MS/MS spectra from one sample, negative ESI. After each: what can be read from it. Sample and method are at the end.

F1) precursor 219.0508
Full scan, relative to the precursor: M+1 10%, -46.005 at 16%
93.0346	999	C6H5O- (C2H6O6 lost)
111.0087	561	C5H3O3- (C3H8O4 lost)
67.0190	500	C4H3O- (C4H8O6 lost)
173.0456	439	C7H9O5- (CH2O2 lost)
71.0137	426	C3H3O2- (C5H8O5 lost)
99.0089	358	C4H3O3- (C4H8O4 lost)
129.0202	262	C5H5O4- (C3H6O3 lost)
83.0138	262	C4H3O2- (C4H8O5 lost)
78.9591	244
59.0137	194	C2H3O2- (C6H8O5 lost)
ID: The ion is C8H11O7-. (p = 1.00). RT = 44 s Energy setting: 60.

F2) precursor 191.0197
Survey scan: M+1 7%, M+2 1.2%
111.0089	999	C5H3O3- (CH4O4 lost)
87.0088	746	C3H3O3- (C3H4O4 lost)
85.0296	601	C4H5O2- (C2H2O5 lost)
57.0346	127	C3H5O- (C3H2O6 lost)
67.0190	125	C4H3O- (C2H4O6 lost)
191.0204	99	precursor
93.0347	92
129.0192	57	C5H5O4- (CH2O3 lost)
59.0138	54	C2H3O2- acetate or sugar cross-ring ion
127.0402	31
ID: Neutral formula C6H8O7 ([M-H]-); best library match Citric acid, SMILES O=C(O)CC(O)(CC(=O)O)C(=O)O. Isomers are not excluded. (Carboxylic acids and derivatives). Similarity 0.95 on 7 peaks. RT = 47 s Energy setting: 60.

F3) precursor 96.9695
78.9591	999	O3P- (H2O lost)
96.9697	88	precursor
79.9574	21
ID: The ion is H2O4P-. Possibly formed in the source. (p = 0.92). RT = 47 s Energy setting: 60.

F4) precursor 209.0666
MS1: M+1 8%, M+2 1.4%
163.0617	999	C6H11O5- (CH2O2 lost)
78.9592	709
71.0138	683	C3H3O2- (C4H10O5 lost)
58.9962	523
85.0294	506	C4H5O2- (C3H8O5 lost)
74.9911	321
87.0083	307	C3H3O3- (C4H10O4 lost)
59.0138	273	C2H3O2- (C5H10O5 lost)
75.9658	236
58.0408	229
ID: The ion is C7H13O7-. Class: Organooxygen compounds. (p = 1.00). RT = 48 s Energy setting: 60.

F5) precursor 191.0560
111.0088	999	C5H3O3- (C2H8O3 lost)
191.0563	789	precursor
85.0296	779	C4H5O2- (C3H6O4 lost)
87.0088	757	C3H3O3- (C4H8O3 lost)
93.0346	160	C6H5O- (CH6O5 lost)
57.0346	134	C3H5O- (C4H6O5 lost)
67.0190	130	C4H3O- (C3H8O5 lost)
59.0139	107	C2H3O2- (C5H8O4 lost)
129.0194	58	C5H5O4- (C2H6O2 lost)
127.0401	50	C6H7O3- (CH2O2 + H2O lost)
ID: The ion is C7H11O6-. Possibly formed in the source. (p = 1.00). RT = 48 s Energy setting: 60.

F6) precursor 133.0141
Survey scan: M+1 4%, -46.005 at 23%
115.0037	999	C4H3O4- (H2O lost)
71.0139	886	C3H3O2- (CH2O3 lost)
133.0143	331	precursor
72.9931	298	C2HO3- (C2H4O2 lost)
96.9696	136
78.9591	130
89.0245	111	C3H5O3- (CO2 lost)
75.0088	87	C2H3O3- (C2H2O2 lost)
57.0346	72
115.9207	50
ID: The ion is C4H5O5-. (p = 1.00). RT = 49 s Energy setting: 60.

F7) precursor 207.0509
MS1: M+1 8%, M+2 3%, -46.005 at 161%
161.0456	999	C6H9O5- (CH2O2 lost)
73.0296	669	C3H5O2- (C4H6O5 lost)
59.0139	478	C2H3O2- (C5H8O5 lost)
85.0296	400	C4H5O2- (C3H6O5 lost)
139.0014	388
71.0140	259	C3H3O2- (C4H8O5 lost)
89.0245	180	C3H5O3- (C4H6O4 lost)
78.9591	160
131.0350	153	C5H7O4- (C2H4O3 lost)
118.9931	141
ID: The ion is C7H11O7-. (p = 1.00). RT = 50 s Energy setting: 60.

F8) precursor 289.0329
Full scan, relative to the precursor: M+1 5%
191.0563	999	C7H11O6- (H3PO4 lost)
85.0296	264	C4H5O2-
78.9591	128	O3P-
93.0346	83	C6H5O- (CH9O9P lost)
59.0138	57	C2H3O2-
96.9602	54
96.9694	44	H2O4P- (C7H12O6 lost)
87.0087	44	C3H3O3-
127.0399	41	C6H7O3- (CH7O7P lost)
243.0625	33
ID: C7H14O10P-; most likely C7H15O10P as [M-H]-. No structure assigned. (p = 0.86). RT = 52 s Energy setting: 60.
Possible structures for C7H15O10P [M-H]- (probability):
- O=C(O)C(O)CC(O)C(O)C(O)COP(=O)(O)O (in silico) 7%
- CC(O)(C(=O)O)C(O)C(O)C(O)COP(=O)(O)O (in silico) 5%
- none of these 88%

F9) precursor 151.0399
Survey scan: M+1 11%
123.0452	999	C7H7O2- (CO lost)
151.0402	827	precursor
122.0375	497	C7H6O2-•
59.0138	64	C2H3O2- (C6H4O lost)
71.0138	52	C3H3O2- (C5H4O lost)
108.0214	51
95.0505	49	C6H7O- (C2O2 lost)
93.0346	49	C6H5O- (C2H2O2 lost)
118.9142	34
127.0348	33
ID: The ion is C8H7O3-. (p = 1.00). RT = 52 s Energy setting: 60.

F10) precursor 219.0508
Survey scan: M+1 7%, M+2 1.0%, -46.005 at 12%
93.0345	999	C6H5O- (C2H6O6 lost)
78.9590	673
71.0138	427	C3H3O2- (C5H8O5 lost)
173.0454	313	C7H9O5- (CH2O2 lost)
98.9558	311
99.0087	260	C4H3O3- (C4H8O4 lost)
67.0190	258	C4H3O- (C4H8O6 lost)
87.0090	192	C3H3O3- (C5H8O4 lost)
85.0297	191	C4H5O2- (C4H6O5 lost)
96.9700	184
ID: The ion is C8H11O7-. (p = 1.00). RT = 52 s Energy setting: 60.

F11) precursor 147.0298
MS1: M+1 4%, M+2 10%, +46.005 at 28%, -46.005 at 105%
71.0139	999	C3H3O2- (C2H4O3 lost)
99.0089	865	C4H3O3- (CH4O2 lost)
87.0089	658	C3H3O3- (C2H4O2 lost)
85.0295	499	C4H5O2- (CH2O3 lost)
147.0300	465	precursor
59.0139	465	C2H3O2- (C3H4O3 lost)
78.9591	345
57.0345	198	C3H5O- (C2H2O4 lost)
129.0197	173	C5H5O4- (H2O lost)
58.9590	149
ID: The ion is C5H7O5-. (p = 1.00). RT = 53 s Energy setting: 60.

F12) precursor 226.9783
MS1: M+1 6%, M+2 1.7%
68.9958	999	CF3- (C3HF3O4 lost)
112.9857	353	C2F3O2- (C2HF3O2 lost)
78.9591	119
136.9325	45
ID: The ion is C4HF6O4-. Class: Carboxylic acids and derivatives. (p = 0.98). RT = 53 s Energy setting: 60.

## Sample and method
Sample origin: Quercus ilex
MS platform: Thermo Q Exactive Orbitrap
Preparation in this study: Freeze-dried leaf powder extracted with cold 80% ethanol, sonicated, dried and reconstituted in 50% methanol; UHPLC BEH C18 with water/methanol 0.1% formic acid gradient, Q Exactive Orbitrap, positive and negative modes.
Sample: treatment: combined stress (P. cinnamomi inoculation plus drought); material: leaf; time: day 12; method: negative mode; chromatography: Reversed phase; ACQUITY UPLC BEH C18 (100 x 2.1mm,1.7um)
Project: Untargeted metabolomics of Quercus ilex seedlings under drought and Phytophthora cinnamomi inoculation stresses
